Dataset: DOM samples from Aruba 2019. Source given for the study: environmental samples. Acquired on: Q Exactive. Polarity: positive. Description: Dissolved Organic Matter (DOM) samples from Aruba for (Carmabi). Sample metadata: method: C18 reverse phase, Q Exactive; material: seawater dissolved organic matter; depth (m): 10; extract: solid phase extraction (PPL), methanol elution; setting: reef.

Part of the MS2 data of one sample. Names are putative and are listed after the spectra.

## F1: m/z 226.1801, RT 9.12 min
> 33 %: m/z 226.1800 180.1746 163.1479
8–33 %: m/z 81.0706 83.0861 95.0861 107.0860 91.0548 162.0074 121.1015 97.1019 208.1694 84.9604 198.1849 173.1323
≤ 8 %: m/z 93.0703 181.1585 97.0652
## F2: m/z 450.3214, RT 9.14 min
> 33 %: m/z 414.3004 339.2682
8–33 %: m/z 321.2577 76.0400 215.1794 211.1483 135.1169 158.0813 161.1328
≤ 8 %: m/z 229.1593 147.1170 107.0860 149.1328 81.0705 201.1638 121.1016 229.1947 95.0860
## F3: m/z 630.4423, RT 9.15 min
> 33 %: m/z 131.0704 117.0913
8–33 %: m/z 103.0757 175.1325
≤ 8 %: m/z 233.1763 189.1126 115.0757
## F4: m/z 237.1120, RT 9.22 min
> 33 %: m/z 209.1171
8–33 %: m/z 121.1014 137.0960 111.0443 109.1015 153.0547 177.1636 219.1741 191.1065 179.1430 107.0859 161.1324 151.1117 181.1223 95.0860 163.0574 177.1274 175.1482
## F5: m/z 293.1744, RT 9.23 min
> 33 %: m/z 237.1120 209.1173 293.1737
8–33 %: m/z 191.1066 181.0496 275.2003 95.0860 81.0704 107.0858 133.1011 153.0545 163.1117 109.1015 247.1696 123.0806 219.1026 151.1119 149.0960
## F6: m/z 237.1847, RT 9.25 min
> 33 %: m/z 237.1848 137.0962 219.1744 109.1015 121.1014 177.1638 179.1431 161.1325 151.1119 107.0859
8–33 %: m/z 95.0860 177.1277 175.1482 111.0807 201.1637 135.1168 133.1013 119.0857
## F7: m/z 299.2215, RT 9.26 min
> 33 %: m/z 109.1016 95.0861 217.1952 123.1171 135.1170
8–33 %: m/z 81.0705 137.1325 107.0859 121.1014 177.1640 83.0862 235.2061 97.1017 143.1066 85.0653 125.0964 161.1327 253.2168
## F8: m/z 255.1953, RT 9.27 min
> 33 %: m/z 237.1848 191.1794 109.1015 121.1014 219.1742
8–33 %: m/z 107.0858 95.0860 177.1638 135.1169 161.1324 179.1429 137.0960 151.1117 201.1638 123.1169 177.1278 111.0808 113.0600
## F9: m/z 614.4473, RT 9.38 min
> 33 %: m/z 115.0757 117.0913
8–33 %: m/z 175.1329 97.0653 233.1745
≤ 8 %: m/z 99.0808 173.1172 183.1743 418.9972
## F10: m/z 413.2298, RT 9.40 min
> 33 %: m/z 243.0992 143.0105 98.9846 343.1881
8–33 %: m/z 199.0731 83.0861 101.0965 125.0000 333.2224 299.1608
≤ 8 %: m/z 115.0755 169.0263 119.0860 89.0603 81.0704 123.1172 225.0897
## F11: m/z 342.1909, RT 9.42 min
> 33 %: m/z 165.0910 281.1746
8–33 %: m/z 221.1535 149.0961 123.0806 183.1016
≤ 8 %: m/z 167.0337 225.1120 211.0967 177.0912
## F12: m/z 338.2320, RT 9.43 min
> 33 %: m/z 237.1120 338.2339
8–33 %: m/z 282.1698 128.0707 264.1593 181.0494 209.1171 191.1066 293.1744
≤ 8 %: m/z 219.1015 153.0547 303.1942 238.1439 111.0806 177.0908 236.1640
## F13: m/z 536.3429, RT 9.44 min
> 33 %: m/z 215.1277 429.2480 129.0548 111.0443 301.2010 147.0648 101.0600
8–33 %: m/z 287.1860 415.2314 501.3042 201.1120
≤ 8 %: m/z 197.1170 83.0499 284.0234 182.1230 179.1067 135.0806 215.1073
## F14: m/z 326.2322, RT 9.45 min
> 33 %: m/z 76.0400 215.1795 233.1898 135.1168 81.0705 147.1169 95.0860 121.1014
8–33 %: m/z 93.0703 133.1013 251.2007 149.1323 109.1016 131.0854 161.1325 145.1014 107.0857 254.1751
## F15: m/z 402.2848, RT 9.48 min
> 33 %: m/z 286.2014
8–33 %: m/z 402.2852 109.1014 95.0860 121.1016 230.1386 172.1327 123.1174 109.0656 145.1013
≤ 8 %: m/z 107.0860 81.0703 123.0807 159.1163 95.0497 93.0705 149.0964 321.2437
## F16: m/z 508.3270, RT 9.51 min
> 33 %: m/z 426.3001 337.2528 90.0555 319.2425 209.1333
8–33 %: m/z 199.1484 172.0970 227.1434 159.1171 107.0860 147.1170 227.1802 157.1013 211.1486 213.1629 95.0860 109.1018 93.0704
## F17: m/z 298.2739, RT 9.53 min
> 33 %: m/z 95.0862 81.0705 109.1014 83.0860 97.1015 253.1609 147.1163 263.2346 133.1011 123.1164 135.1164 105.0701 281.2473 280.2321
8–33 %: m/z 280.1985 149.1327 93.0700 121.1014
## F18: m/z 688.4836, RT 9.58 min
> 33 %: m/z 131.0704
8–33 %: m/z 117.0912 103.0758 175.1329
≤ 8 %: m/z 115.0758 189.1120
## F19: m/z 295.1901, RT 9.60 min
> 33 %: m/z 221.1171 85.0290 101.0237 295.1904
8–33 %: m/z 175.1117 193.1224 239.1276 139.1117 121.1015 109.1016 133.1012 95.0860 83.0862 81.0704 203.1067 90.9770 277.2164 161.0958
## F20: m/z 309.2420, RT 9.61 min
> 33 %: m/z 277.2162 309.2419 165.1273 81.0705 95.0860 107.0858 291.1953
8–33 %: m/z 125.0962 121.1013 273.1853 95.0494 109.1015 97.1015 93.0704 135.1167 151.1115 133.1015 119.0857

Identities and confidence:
F1 (226.1801): Ion formula C13H24NO2+; adduct and structure open.
Annotated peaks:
- m/z 226.1800 precursor
- m/z 208.1694 C13H22NO+ (loss of H2O)
- m/z 198.1849 C12H24NO+ (loss of CO)
- m/z 181.1585 C12H21O+ (loss of CH3NO)
- m/z 180.1746 C12H22N+ (loss of CH2O2)
- m/z 173.1323 C13H17+ (loss of 2 H2O + NH3)
- m/z 163.1479 C12H19+ (loss of CH5NO2)
- m/z 121.1015 C9H13+
- m/z 107.0860 C8H11+
- m/z 97.1019 C7H13+
- m/z 97.0652 C6H9O+
- m/z 95.0861 C7H11+
- m/z 93.0703 C7H9+
- m/z 91.0548 C7H7+
- m/z 83.0861 C6H11+
- m/z 81.0706 C6H9+
F2 (450.3214): Glycoursodeoxycholic acid, CC(CCC(=O)NCC(=O)O)C1CCC2C3C(O)CC4CC(O)CCC4(C)C3CCC12C or a close isomer (C26H43NO5, [M+H]+). Class: Steroids and steroid derivatives.
Ranked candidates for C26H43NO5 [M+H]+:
- glycodeoxycholic acid, CC(CCC(=O)NCC(=O)O)C1CCC2C3CCC4CC(O)CCC4(C)C3CC(O)C12C 0.30
- Glycoursodeoxycholic acid, CC(CCC(=O)NCC(=O)O)C1CCC2C3C(O)CC4CC(O)CCC4(C)C3CCC12C 0.11
- not listed 0.59
Annotated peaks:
- m/z 414.3004 C26H40NO3+ (loss of 2 H2O)
- m/z 339.2682 C24H35O+
- m/z 321.2577 C24H33+
- m/z 229.1947 C17H25+
- m/z 229.1593 C16H21O+
- m/z 215.1794 C16H23+
- m/z 211.1483 C16H19+
- m/z 201.1638 C15H21+
- m/z 161.1328 C12H17+
- m/z 158.0813 C7H12NO3+
- m/z 149.1328 C11H17+
- m/z 147.1170 C11H15+
- m/z 135.1169 C10H15+
- m/z 121.1016 C9H13+
- m/z 107.0860 C8H11+
- m/z 95.0860 C7H11+
- m/z 81.0705 C6H9+
- m/z 76.0400 C2H6NO2+
F3 (630.4423): Likely formula C30H60O12 ([M+NH4]+, ion C30H64NO12+).
Ranked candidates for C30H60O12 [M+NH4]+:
- CC(O)COC(C)COC(C)COC(C)COC(C)COC(C)COC(C)COC(C)COC(C)COC(C)C(=O)O (in silico) 0.09
- CC(O)COC(C)COC(C)COC(C)COC(C)COC(C)COC(C)COC(C)COC(C)COCCC(=O)O 0.06
- not listed 0.85
Annotated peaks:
- m/z 189.1126 C9H17O4+
- m/z 175.1325 C9H19O3+
- m/z 131.0704 C6H11O3+
- m/z 117.0913 C6H13O2+
- m/z 115.0757 C6H11O2+
- m/z 103.0757 C5H11O2+
F4 (237.1120): Ion formula C13H17O4+; adduct and structure open. May be an in-source fragment of F5.
Annotated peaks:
- m/z 209.1171 C12H17O3+ (loss of CO)
- m/z 191.1065 C12H15O2+ (loss of CH2O2)
- m/z 181.1223 C11H17O2+ (loss of C2O2)
- m/z 153.0547 C8H9O3+ (loss of C5H8O)
- m/z 151.1117 C10H15O+ (loss of C3H2O3)
- m/z 137.0960 C9H13O+
- m/z 121.1014 C9H13+
- m/z 111.0443 C6H7O2+
- m/z 109.1015 C8H13+
- m/z 107.0859 C8H11+
- m/z 95.0860 C7H11+
F5 (293.1744): Ion formula C17H25O4+; adduct and structure open. May be an in-source fragment.
Annotated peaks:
- m/z 293.1737 precursor
- m/z 247.1696 C16H23O2+ (loss of CH2O2)
- m/z 237.1120 C13H17O4+ (loss of C4H8)
- m/z 219.1026 C13H15O3+ (loss of C4H10O)
- m/z 209.1173 C12H17O3+ (loss of C5H8O)
- m/z 191.1066 C12H15O2+
- m/z 181.0496 C9H9O4+
- m/z 163.1117 C11H15O+
- m/z 153.0545 C8H9O3+
- m/z 151.1119 C10H15O+
- m/z 149.0960 C10H13O+
- m/z 133.1011 C10H13+
- m/z 123.0806 C8H11O+
- m/z 109.1015 C8H13+
- m/z 107.0858 C8H11+
- m/z 95.0860 C7H11+
- m/z 81.0704 C6H9+
F6 (237.1847): Ion formula C15H25O2+; adduct and structure open. Class: Prenol lipids.
Annotated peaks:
- m/z 237.1848 precursor
- m/z 219.1744 C15H23O+ (loss of H2O)
- m/z 201.1637 C15H21+ (loss of 2 H2O)
- m/z 179.1431 C12H19O+ (loss of C3H6O)
- m/z 177.1638 C13H21+ (loss of C2H4O2)
- m/z 177.1277 C12H17O+ (loss of C3H8O)
- m/z 175.1482 C13H19+ (loss of C2H6O2)
- m/z 161.1325 C12H17+ (loss of C3H8O2)
- m/z 151.1119 C10H15O+ (loss of C5H10O)
- m/z 137.0962 C9H13O+
- m/z 135.1168 C10H15+
- m/z 133.1013 C10H13+
- m/z 121.1014 C9H13+
- m/z 119.0857 C9H11+
- m/z 111.0807 C7H11O+
- m/z 109.1015 C8H13+
- m/z 107.0859 C8H11+
- m/z 95.0860 C7H11+
F7 (299.2215): Level 3: related to the [M+H]+ ion of Brassylic acid, O=C(O)CCCCCCCCCCCC(=O)O, with +C4H6 (+54.0470 Da). 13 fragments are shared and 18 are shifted. So [M+H]+ of C17H30O4. The link is tentative.
Annotated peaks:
- m/z 253.2168 C16H29O2+ (loss of CH2O2)
- m/z 235.2061 C16H27O+ (loss of CH2O2 + H2O)
- m/z 217.1952 C16H25+ (loss of CH6O4)
- m/z 177.1640 C13H21+
- m/z 161.1327 C12H17+
- m/z 137.1325 C10H17+
- m/z 135.1170 C10H15+
- m/z 125.0964 C8H13O+
- m/z 123.1171 C9H15+
- m/z 121.1014 C9H13+
- m/z 109.1016 C8H13+
- m/z 107.0859 C8H11+
- m/z 97.1017 C7H13+
- m/z 95.0861 C7H11+
- m/z 85.0653 C5H9O+
- m/z 83.0862 C6H11+
- m/z 81.0705 C6H9+
F8 (255.1953): Ion formula C15H27O3+; adduct and structure open.
Annotated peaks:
- m/z 237.1848 C15H25O2+ (loss of H2O)
- m/z 219.1742 C15H23O+ (loss of 2 H2O)
- m/z 201.1638 C15H21+ (loss of 3 H2O)
- m/z 191.1794 C14H23+ (loss of CH2O2 + H2O)
- m/z 179.1429 C12H19O+ (loss of C3H8O2)
- m/z 177.1638 C13H21+ (loss of C2H6O3)
- m/z 177.1278 C12H17O+ (loss of C3H10O2)
- m/z 161.1324 C12H17+ (loss of C3H10O3)
- m/z 151.1117 C10H15O+
- m/z 137.0960 C9H13O+
- m/z 135.1169 C10H15+
- m/z 123.1169 C9H15+
- m/z 121.1014 C9H13+
- m/z 113.0600 C6H9O2+
- m/z 111.0808 C7H11O+
- m/z 109.1015 C8H13+
- m/z 107.0858 C8H11+
- m/z 95.0860 C7H11+
F9 (614.4473): Likely formula C30H60O11 ([M+NH4]+, ion C30H64NO11+). Class: Organooxygen compounds.
Ranked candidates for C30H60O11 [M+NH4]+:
- CC(O)COC(C)COC(C)COC(C)COC(C)COC(C)COC(C)COC(C)COC(C)COCC1CO1 (in silico) 0.14
- CC(CO)OCC(C)OCC(C)OCC(C)OCC(C)OCC(C)OCC(C)OCC(C)OCC(C)OCC1CO1 (in silico) 0.03
- not listed 0.83
Annotated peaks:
- m/z 233.1745 C12H25O4+
- m/z 183.1743 C12H23O+
- m/z 175.1329 C9H19O3+
- m/z 173.1172 C9H17O3+
- m/z 117.0913 C6H13O2+
- m/z 115.0757 C6H11O2+
- m/z 99.0808 C6H11O+
- m/z 97.0653 C6H9O+
F10 (413.2298): Likely formula C18H37O8P ([M+H]+, ion C18H38O8P+). Class: Organic phosphoric acids and derivatives.
Annotated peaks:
- m/z 343.1881 C14H32O7P+ (loss of C4H6O)
- m/z 243.0992 C8H20O6P+
- m/z 199.0731 C6H16O5P+
- m/z 169.0263 C4H10O5P+
- m/z 143.0105 C2H8O5P+
- m/z 125.0000 C2H6O4P+
- m/z 115.0755 C6H11O2+
- m/z 101.0965 C6H13O+
- m/z 98.9846 H4O4P+
- m/z 83.0861 C6H11+
F11 (342.1909): Ion formula C17H28NO6+; adduct and structure open.
Annotated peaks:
- m/z 281.1746 C16H25O4+ (loss of CH3NO2)
- m/z 225.1120 C12H17O4+
- m/z 221.1535 C14H21O2+
- m/z 211.0967 C11H15O4+
- m/z 183.1016 C10H15O3+
- m/z 167.0337 C8H7O4+
- m/z 165.0910 C10H13O2+
- m/z 149.0961 C10H13O+
- m/z 123.0806 C8H11O+
F12 (338.2320): Ion formula probably C19H32NO4+.
Annotated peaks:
- m/z 338.2339 precursor
- m/z 293.1744 C17H25O4+ (loss of C2H7N)
- m/z 282.1698 C15H24NO4+ (loss of C4H8)
- m/z 264.1593 C15H22NO3+ (loss of C4H10O)
- m/z 238.1439 C13H20NO3+
- m/z 237.1120 C13H17O4+
- m/z 209.1171 C12H17O3+
- m/z 191.1066 C12H15O2+
- m/z 181.0494 C9H9O4+
- m/z 153.0547 C8H9O3+
- m/z 128.0707 C6H10NO2+
- m/z 111.0806 C7H11O+
F13 (536.3429): Likely formula C26H46O10 ([M+NH4]+, ion C26H50NO10+).
Annotated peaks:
- m/z 301.2010 C16H29O5+
- m/z 287.1860 C15H27O5+
- m/z 215.1277 C11H19O4+
- m/z 215.1073 C14H15O2+
- m/z 201.1120 C10H17O4+
- m/z 197.1170 C11H17O3+
- m/z 179.1067 C11H15O2+
- m/z 147.0648 C6H11O4+
- m/z 135.0806 C9H11O+
- m/z 129.0548 C6H9O3+
- m/z 111.0443 C6H7O2+
- m/z 101.0600 C5H9O2+
- m/z 83.0499 C5H7O+
F14 (326.2322): Ion formula C18H32NO4+; adduct and structure open.
Annotated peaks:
- m/z 254.1751 C14H24NO3+ (loss of C4H8O)
- m/z 251.2007 C16H27O2+ (loss of C2H5NO2)
- m/z 233.1898 C16H25O+ (loss of C2H7NO3)
- m/z 215.1795 C16H23+
- m/z 161.1325 C12H17+
- m/z 149.1323 C11H17+
- m/z 147.1169 C11H15+
- m/z 145.1014 C11H13+
- m/z 135.1168 C10H15+
- m/z 133.1013 C10H13+
- m/z 131.0854 C10H11+
- m/z 121.1014 C9H13+
- m/z 109.1016 C8H13+
- m/z 107.0857 C8H11+
- m/z 95.0860 C7H11+
- m/z 93.0703 C7H9+
- m/z 81.0705 C6H9+
- m/z 76.0400 C2H6NO2+
F15 (402.2848): Ion formula C21H40NO6+; adduct and structure open.
Annotated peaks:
- m/z 402.2852 precursor
- m/z 321.2437 C20H33O3+ (loss of CH7NO3)
- m/z 286.2014 C15H28NO4+
- m/z 230.1386 C11H20NO4+
- m/z 172.1327 C9H18NO2+
- m/z 159.1163 C12H15+
- m/z 149.0964 C10H13O+
- m/z 145.1013 C11H13+
- m/z 123.1174 C9H15+
- m/z 123.0807 C8H11O+
- m/z 121.1016 C9H13+
- m/z 109.1014 C8H13+
- m/z 109.0656 C7H9O+
- m/z 107.0860 C8H11+
- m/z 95.0860 C7H11+
- m/z 95.0497 C6H7O+
- m/z 93.0705 C7H9+
- m/z 81.0703 C6H9+
F16 (508.3270): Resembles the [M+H]+ spectrum of Cholylsarcosine (CC(CCC(=O)N(C)CC(=O)O)C1CCC2C3C(O)CC4CC(O)CCC4(C)C3CC(O)C12C, m/z 480.3320); the precursor differs by +CO. 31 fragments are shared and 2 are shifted. Likely C28H45NO7, observed as [M+H]+. The scaffold is a hypothesis.
Annotated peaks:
- m/z 426.3001 C27H40NO3+ (loss of CH6O4)
- m/z 227.1802 C17H23+
- m/z 227.1434 C16H19O+
- m/z 211.1486 C16H19+
- m/z 209.1333 C16H17+
- m/z 199.1484 C15H19+
- m/z 172.0970 C8H14NO3+
- m/z 159.1171 C12H15+
- m/z 157.1013 C12H13+
- m/z 147.1170 C11H15+
- m/z 109.1018 C8H13+
- m/z 107.0860 C8H11+
- m/z 95.0860 C7H11+
- m/z 93.0704 C7H9+
- m/z 90.0555 C3H8NO2+
F17 (298.2739): Ion formula C18H36NO2+; adduct and structure open.
Annotated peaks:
- m/z 281.2473 C18H33O2+ (loss of NH3)
- m/z 149.1327 C11H17+
- m/z 147.1163 C11H15+
- m/z 135.1164 C10H15+
- m/z 133.1011 C10H13+
- m/z 123.1164 C9H15+
- m/z 121.1014 C9H13+
- m/z 109.1014 C8H13+
- m/z 105.0701 C8H9+
- m/z 97.1015 C7H13+
- m/z 95.0862 C7H11+
- m/z 93.0700 C7H9+
- m/z 83.0860 C6H11+
- m/z 81.0705 C6H9+
F18 (688.4836): Likely formula C33H66O13 ([M+NH4]+, ion C33H70NO13+).
Ranked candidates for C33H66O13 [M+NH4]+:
- CC(O)COC(C)COC(C)COC(C)COC(C)COC(C)COC(C)COC(C)COC(C)COC(C)COC(C)C(=O)O (in silico) 0.12
- CC(O)COC(C)COC(C)COC(C)COC(C)COC(C)COC(C)COC(C)COC(C)COC(C)COCCC(=O)O 0.06
- not listed 0.82
Annotated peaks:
- m/z 189.1120 C9H17O4+
- m/z 175.1329 C9H19O3+
- m/z 131.0704 C6H11O3+
- m/z 117.0912 C6H13O2+
- m/z 115.0758 C6H11O2+
- m/z 103.0758 C5H11O2+
F19 (295.1901): Likely formula C17H26O4 ([M+H]+, ion C17H27O4+).
Annotated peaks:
- m/z 295.1904 precursor
- m/z 239.1276 C13H19O4+ (loss of C4H8)
- m/z 221.1171 C13H17O3+ (loss of C4H10O)
- m/z 193.1224 C12H17O2+
- m/z 175.1117 C12H15O+
- m/z 161.0958 C11H13O+
- m/z 139.1117 C9H15O+
- m/z 133.1012 C10H13+
- m/z 121.1015 C9H13+
- m/z 109.1016 C8H13+
- m/z 101.0237 C4H5O3+
- m/z 95.0860 C7H11+
- m/z 85.0290 C4H5O2+
- m/z 83.0862 C6H11+
- m/z 81.0704 C6H9+
F20 (309.2420): Ion formula C19H33O3+; adduct and structure open.
Annotated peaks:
- m/z 309.2419 precursor
- m/z 277.2162 C18H29O2+ (loss of CH4O)
- m/z 165.1273 C11H17O+
- m/z 151.1115 C10H15O+
- m/z 135.1167 C10H15+
- m/z 133.1015 C10H13+
- m/z 125.0962 C8H13O+
- m/z 121.1013 C9H13+
- m/z 119.0857 C9H11+
- m/z 109.1015 C8H13+
- m/z 107.0858 C8H11+
- m/z 97.1015 C7H13+
- m/z 95.0860 C7H11+
- m/z 95.0494 C6H7O+
- m/z 93.0704 C7H9+
- m/z 81.0705 C6H9+
